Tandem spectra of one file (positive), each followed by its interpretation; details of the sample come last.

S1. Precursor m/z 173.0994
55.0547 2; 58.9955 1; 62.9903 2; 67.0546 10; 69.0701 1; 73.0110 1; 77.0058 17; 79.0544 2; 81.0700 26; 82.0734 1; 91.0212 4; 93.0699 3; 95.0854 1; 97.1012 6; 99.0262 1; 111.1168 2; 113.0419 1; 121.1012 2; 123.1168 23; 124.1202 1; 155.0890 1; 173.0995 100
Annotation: Composition C9H17OS+; not identified further. RT 2.3 min.
Peak assignments: 173.0995 = precursor; 123.1168 = C9H15+; 121.1012 = C9H13+; 113.0419 = C6H9S+; 111.1168 = C8H15+; 97.1012 = C7H13+; 95.0854 = C7H11+; 93.0699 = C7H9+; 91.0212 = C3H7OS+; 81.0700 = C6H9+; 79.0544 = C6H7+; 77.0058 = C2H5OS+; 69.0701 = C5H9+; 67.0546 = C5H7+; 62.9903 = CH3OS+; 55.0547 = C4H7+

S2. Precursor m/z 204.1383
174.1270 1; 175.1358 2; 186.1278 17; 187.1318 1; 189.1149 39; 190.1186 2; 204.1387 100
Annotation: Likely formula C13H17NO ([M+H]+, ion C13H18NO+). RT 2.5 min.
Peak assignments: 204.1387 = precursor; 189.1149 = C12H15NO+•; 186.1278 = C13H16N+

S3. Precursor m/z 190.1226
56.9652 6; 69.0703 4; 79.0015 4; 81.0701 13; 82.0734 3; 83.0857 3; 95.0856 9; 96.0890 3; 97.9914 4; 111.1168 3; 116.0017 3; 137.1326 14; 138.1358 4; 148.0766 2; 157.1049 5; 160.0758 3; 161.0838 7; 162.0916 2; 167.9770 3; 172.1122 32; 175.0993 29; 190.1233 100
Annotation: Likely formula C12H15NO ([M+H]+, ion C12H16NO+). RT 2.5 min.
Peak assignments: 190.1233 = precursor; 175.0993 = C11H13NO+•; 172.1122 = C12H14N+; 162.0916 = C10H12NO+; 161.0838 = C10H11NO+•; 160.0758 = C10H10NO+; 148.0766 = C9H10NO+; 95.0856 = C7H11+; 83.0857 = C6H11+; 81.0701 = C6H9+; 69.0703 = C5H9+

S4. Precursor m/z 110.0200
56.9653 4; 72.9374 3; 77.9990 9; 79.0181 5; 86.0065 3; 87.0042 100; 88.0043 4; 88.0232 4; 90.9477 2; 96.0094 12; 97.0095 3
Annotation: Unknown. RT 2.9 min.

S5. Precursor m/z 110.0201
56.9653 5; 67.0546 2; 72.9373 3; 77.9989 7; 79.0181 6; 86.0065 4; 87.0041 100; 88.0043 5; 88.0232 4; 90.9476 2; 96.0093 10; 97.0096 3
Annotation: No confident match or formula. RT 2.3 min.

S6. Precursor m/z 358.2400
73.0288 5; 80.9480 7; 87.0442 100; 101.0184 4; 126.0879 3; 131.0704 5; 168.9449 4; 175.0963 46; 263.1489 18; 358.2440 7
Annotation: No confident match or formula. RT 1.6 min.

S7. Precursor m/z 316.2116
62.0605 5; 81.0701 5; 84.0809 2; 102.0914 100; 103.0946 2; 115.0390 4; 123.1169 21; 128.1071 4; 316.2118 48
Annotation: Likely formula C16H29NO5 ([M+H]+, ion C16H30NO5+). Class: Fatty Acyls. RT 1.7 min.
Peak assignments: 316.2118 = precursor; 123.1169 = C9H15+; 102.0914 = C5H12NO+; 81.0701 = C6H9+; 62.0605 = C2H8NO+
Ranked candidates for C16H29NO5 [M+H]+: 0.11 COC(=O)CCC(=O)OCCN1C(C)(C)CC(O)CC1(C)C; 0.03 CC1(C)CC(OC(=O)CCCC(=O)O)CC(C)(C)N1CCO (in silico); 0.03 COC(=O)CCC(=O)OC1CC(C)(C)N(CCO)C(C)(C)C1 (in silico); 0.83 none of these

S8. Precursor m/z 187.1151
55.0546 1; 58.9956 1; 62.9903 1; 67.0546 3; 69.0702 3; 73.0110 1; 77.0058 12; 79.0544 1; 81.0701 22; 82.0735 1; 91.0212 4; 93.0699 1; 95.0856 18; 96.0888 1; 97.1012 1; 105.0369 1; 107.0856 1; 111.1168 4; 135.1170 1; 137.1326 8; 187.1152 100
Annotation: Composition C10H19OS+; not identified further. RT 2.7 min.
Peak assignments: 187.1152 = precursor; 137.1326 = C10H17+; 135.1170 = C10H15+; 111.1168 = C8H15+; 95.0856 = C7H11+; 93.0699 = C7H9+; 91.0212 = C3H7OS+; 81.0701 = C6H9+; 77.0058 = C2H5OS+; 69.0702 = C5H9+; 67.0546 = C5H7+; 62.9903 = CH3OS+

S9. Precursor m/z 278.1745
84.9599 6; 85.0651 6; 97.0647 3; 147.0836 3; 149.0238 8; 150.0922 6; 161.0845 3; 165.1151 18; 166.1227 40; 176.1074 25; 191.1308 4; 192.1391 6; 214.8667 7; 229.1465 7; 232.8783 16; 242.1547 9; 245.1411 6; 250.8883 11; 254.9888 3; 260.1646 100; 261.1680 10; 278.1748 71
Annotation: Likely formula C16H23NO3 ([M+H]+, ion C16H24NO3+). RT 1.7 min.
Peak assignments: 278.1748 = precursor; 260.1646 = C16H22NO2+; 242.1547 = C16H20NO+; 192.1391 = C12H18NO+; 176.1074 = C11H14NO+; 166.1227 = C10H16NO+; 165.1151 = C10H15NO+•; 150.0922 = C9H12NO+; 149.0238 = C8H5O3+; 85.0651 = C5H9O+

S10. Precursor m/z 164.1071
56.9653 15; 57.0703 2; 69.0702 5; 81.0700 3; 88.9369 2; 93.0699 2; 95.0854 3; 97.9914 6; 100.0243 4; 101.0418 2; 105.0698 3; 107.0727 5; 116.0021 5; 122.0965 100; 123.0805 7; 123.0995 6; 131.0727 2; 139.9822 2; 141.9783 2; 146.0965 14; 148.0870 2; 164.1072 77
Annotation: Likely formula C10H13NO ([M+H]+, ion C10H14NO+). Class: Benzene and substituted derivatives. RT 2.8 min.
Peak assignments: 164.1072 = precursor; 146.0965 = C10H12N+; 123.0805 = C8H11O+; 122.0965 = C8H12N+; 69.0702 = C5H9+

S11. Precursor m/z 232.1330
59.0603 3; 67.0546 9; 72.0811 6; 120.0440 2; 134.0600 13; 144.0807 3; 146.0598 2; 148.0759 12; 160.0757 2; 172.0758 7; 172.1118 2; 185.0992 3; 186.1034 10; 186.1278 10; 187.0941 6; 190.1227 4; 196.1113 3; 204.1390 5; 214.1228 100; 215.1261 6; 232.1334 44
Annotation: Likely formula C14H17NO2 ([M+H]+, ion C14H18NO2+). RT 2.4 min.
Peak assignments: 232.1334 = precursor; 214.1228 = C14H16NO+; 204.1390 = C13H18NO+; 186.1278 = C13H16N+; 186.1034 = C13H14O+•; 172.0758 = C11H10NO+; 148.0759 = C9H10NO+; 134.0600 = C8H8NO+; 72.0811 = C4H10N+; 67.0546 = C5H7+

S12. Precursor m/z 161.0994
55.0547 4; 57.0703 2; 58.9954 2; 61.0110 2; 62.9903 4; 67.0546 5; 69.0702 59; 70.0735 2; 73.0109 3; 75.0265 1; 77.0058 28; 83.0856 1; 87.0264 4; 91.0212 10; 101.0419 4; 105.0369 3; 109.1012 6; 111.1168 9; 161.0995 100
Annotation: Composition C8H17OS+; not identified further. RT 2.2 min.
Peak assignments: 161.0995 = precursor; 111.1168 = C8H15+; 109.1012 = C8H13+; 105.0369 = C4H9OS+; 101.0419 = C5H9S+; 91.0212 = C3H7OS+; 87.0264 = C4H7S+; 77.0058 = C2H5OS+; 73.0109 = C3H5S+; 69.0702 = C5H9+; 67.0546 = C5H7+; 62.9903 = CH3OS+; 55.0547 = C4H7+

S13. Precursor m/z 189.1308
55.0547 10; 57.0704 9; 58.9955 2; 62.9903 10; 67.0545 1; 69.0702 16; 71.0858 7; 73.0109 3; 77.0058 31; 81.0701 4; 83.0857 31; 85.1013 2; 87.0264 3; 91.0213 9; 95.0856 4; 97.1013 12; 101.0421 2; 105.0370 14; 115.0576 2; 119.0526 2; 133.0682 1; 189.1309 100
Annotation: Likely formula C10H20OS ([M+H]+, ion C10H21OS+). RT 3.0 min.
Peak assignments: 189.1309 = precursor; 119.0526 = C5H11OS+; 115.0576 = C6H11S+; 105.0370 = C4H9OS+; 101.0421 = C5H9S+; 97.1013 = C7H13+; 95.0856 = C7H11+; 91.0213 = C3H7OS+; 87.0264 = C4H7S+; 85.1013 = C6H13+; 83.0857 = C6H11+; 81.0701 = C6H9+; 77.0058 = C2H5OS+; 73.0109 = C3H5S+; 71.0858 = C5H11+; 69.0702 = C5H9+; 62.9903 = CH3OS+; 58.9955 = C2H3S+; 57.0704 = C4H9+; 55.0547 = C4H7+

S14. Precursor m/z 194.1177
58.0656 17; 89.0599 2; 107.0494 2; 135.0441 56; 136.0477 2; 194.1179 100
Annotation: Likely formula C11H16NO2 ([M]+, ion C11H16NO2+). RT 2.2 min.
Peak assignments: 194.1179 = precursor; 135.0441 = C8H7O2+; 58.0656 = C3H8N+
Ranked candidates for C11H16NO2 [M]+: 0.57 (4-carboxyphenyl)methyl-trimethylazanium, C[N+](C)(C)Cc1ccc(C(=O)O)cc1; 0.06 (3-carboxyphenyl)methyl-trimethylazanium, C[N+](C)(C)Cc1cccc(C(=O)O)c1; 0.37 none of these

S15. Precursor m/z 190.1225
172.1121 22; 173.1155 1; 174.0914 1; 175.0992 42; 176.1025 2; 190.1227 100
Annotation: Likely formula C12H15NO ([M+H]+, ion C12H16NO+). RT 2.3 min.
Peak assignments: 190.1227 = precursor; 175.0992 = C11H13NO+•; 172.1121 = C12H14N+

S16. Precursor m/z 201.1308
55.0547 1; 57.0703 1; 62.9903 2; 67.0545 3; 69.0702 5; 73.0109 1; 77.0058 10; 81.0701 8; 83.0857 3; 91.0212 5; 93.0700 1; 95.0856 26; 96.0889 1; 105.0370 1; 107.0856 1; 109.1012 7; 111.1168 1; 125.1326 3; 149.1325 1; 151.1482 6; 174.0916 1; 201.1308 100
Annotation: Composition C11H21OS+; not identified further. RT 3.0 min.
Peak assignments: 201.1308 = precursor; 151.1482 = C11H19+; 149.1325 = C11H17+; 125.1326 = C9H17+; 109.1012 = C8H13+; 107.0856 = C8H11+; 105.0370 = C4H9OS+; 95.0856 = C7H11+; 93.0700 = C7H9+; 91.0212 = C3H7OS+; 83.0857 = C6H11+; 81.0701 = C6H9+; 77.0058 = C2H5OS+; 73.0109 = C3H5S+; 69.0702 = C5H9+; 67.0545 = C5H7+; 62.9903 = CH3OS+; 57.0703 = C4H9+

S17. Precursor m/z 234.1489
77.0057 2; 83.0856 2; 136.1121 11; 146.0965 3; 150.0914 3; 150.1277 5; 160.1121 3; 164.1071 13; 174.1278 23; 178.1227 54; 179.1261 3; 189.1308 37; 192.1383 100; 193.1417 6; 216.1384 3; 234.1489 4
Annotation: Composition C14H20NO2+; not identified further. RT 2.9 min.
Peak assignments: 234.1489 = precursor; 192.1383 = C12H18NO+; 178.1227 = C11H16NO+; 174.1278 = C12H16N+; 164.1071 = C10H14NO+; 150.1277 = C10H16N+; 136.1121 = C9H14N+

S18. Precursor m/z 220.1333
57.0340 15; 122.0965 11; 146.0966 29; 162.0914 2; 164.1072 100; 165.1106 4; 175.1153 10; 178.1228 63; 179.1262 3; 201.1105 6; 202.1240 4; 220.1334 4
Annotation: Likely formula C13H17NO2 ([M+H]+, ion C13H18NO2+). RT 2.4 min.
Peak assignments: 220.1334 = precursor; 178.1228 = C11H16NO+; 164.1072 = C10H14NO+; 146.0966 = C10H12N+; 122.0965 = C8H12N+; 57.0340 = C3H5O+

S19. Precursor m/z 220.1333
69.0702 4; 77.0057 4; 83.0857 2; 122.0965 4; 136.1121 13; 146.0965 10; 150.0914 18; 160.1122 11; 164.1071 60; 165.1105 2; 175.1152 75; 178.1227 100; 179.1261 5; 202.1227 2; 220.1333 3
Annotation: Likely formula C13H17NO2 ([M+H]+, ion C13H18NO2+). RT 2.6 min.
Peak assignments: 220.1333 = precursor; 178.1227 = C11H16NO+; 164.1071 = C10H14NO+; 160.1122 = C11H14N+; 150.0914 = C9H12NO+; 146.0965 = C10H12N+; 136.1121 = C9H14N+; 69.0702 = C5H9+

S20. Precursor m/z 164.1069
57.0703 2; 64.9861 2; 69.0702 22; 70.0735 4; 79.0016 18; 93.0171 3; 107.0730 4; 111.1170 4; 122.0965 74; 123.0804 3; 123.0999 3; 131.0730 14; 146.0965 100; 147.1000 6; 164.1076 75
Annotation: Composition C10H14NO+; not identified further. RT 2.1 min.
Peak assignments: 164.1076 = precursor; 146.0965 = C10H12N+; 131.0730 = C9H9N+•; 122.0965 = C8H12N+; 69.0702 = C5H9+

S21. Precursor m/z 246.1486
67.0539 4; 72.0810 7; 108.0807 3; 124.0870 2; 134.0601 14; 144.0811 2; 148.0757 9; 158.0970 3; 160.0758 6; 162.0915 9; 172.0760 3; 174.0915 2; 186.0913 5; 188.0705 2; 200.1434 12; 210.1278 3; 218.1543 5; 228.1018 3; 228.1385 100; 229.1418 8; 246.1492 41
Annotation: Composition C15H20NO2+; not identified further. RT 2.6 min.
Peak assignments: 246.1492 = precursor; 228.1385 = C15H18NO+; 218.1543 = C14H20NO+; 200.1434 = C14H18N+; 186.0913 = C12H12NO+; 162.0915 = C10H12NO+; 160.0758 = C10H10NO+; 148.0757 = C9H10NO+; 134.0601 = C8H8NO+; 72.0810 = C4H10N+

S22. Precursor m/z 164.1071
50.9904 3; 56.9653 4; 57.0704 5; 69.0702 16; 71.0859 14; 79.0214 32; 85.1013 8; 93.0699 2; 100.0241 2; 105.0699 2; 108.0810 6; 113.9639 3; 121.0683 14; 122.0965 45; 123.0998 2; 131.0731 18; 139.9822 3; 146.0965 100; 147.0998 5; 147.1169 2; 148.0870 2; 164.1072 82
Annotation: Likely formula C10H13NO ([M+H]+, ion C10H14NO+). RT 2.6 min.
Peak assignments: 164.1072 = precursor; 146.0965 = C10H12N+; 131.0731 = C9H9N+•; 122.0965 = C8H12N+; 108.0810 = C7H10N+; 71.0859 = C5H11+; 69.0702 = C5H9+; 57.0704 = C4H9+

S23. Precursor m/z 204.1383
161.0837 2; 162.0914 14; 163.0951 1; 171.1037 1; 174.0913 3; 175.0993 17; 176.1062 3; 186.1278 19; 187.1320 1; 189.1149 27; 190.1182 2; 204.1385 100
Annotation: Composition C13H18NO+; not identified further. RT 2.7 min.
Peak assignments: 204.1385 = precursor; 189.1149 = C12H15NO+•; 186.1278 = C13H16N+; 176.1062 = C11H14NO+; 175.0993 = C11H13NO+•; 174.0913 = C11H12NO+; 162.0914 = C10H12NO+

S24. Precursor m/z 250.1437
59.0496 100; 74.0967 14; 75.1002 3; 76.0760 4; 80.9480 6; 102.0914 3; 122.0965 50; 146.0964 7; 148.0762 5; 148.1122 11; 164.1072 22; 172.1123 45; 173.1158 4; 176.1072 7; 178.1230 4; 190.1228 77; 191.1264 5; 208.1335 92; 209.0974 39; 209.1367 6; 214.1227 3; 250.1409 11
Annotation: Composition C14H20NO3+; not identified further. RT 2.5 min.
Peak assignments: 208.1335 = C12H18NO2+; 190.1228 = C12H16NO+; 178.1230 = C11H16NO+; 176.1072 = C11H14NO+; 172.1123 = C12H14N+; 164.1072 = C10H14NO+; 148.1122 = C10H14N+; 148.0762 = C9H10NO+; 146.0964 = C10H12N+; 122.0965 = C8H12N+; 76.0760 = C3H10NO+; 74.0967 = C4H12N+; 59.0496 = C3H7O+

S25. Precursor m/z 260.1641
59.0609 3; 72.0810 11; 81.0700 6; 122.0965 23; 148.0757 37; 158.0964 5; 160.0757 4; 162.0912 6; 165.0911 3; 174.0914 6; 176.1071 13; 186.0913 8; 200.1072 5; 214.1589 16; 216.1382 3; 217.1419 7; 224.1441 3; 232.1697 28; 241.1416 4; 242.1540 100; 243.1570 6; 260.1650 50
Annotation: Composition C16H22NO2+; not identified further. RT 2.9 min.
Peak assignments: 260.1650 = precursor; 242.1540 = C16H20NO+; 232.1697 = C15H22NO+; 214.1589 = C15H20N+; 200.1072 = C13H14NO+; 186.0913 = C12H12NO+; 176.1071 = C11H14NO+; 174.0914 = C11H12NO+; 162.0912 = C10H12NO+; 160.0757 = C10H10NO+; 158.0964 = C11H12N+; 148.0757 = C9H10NO+; 122.0965 = C8H12N+; 81.0700 = C6H9+; 72.0810 = C4H10N+

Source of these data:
Source given for the study: environmental samples
MS platform: Q Exactive
Preparation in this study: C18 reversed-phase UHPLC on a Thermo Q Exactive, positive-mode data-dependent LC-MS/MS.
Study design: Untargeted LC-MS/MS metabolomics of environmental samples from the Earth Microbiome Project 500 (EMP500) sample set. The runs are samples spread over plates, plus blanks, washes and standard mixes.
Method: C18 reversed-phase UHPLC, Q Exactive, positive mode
Project: EMP 500 Metabolomics
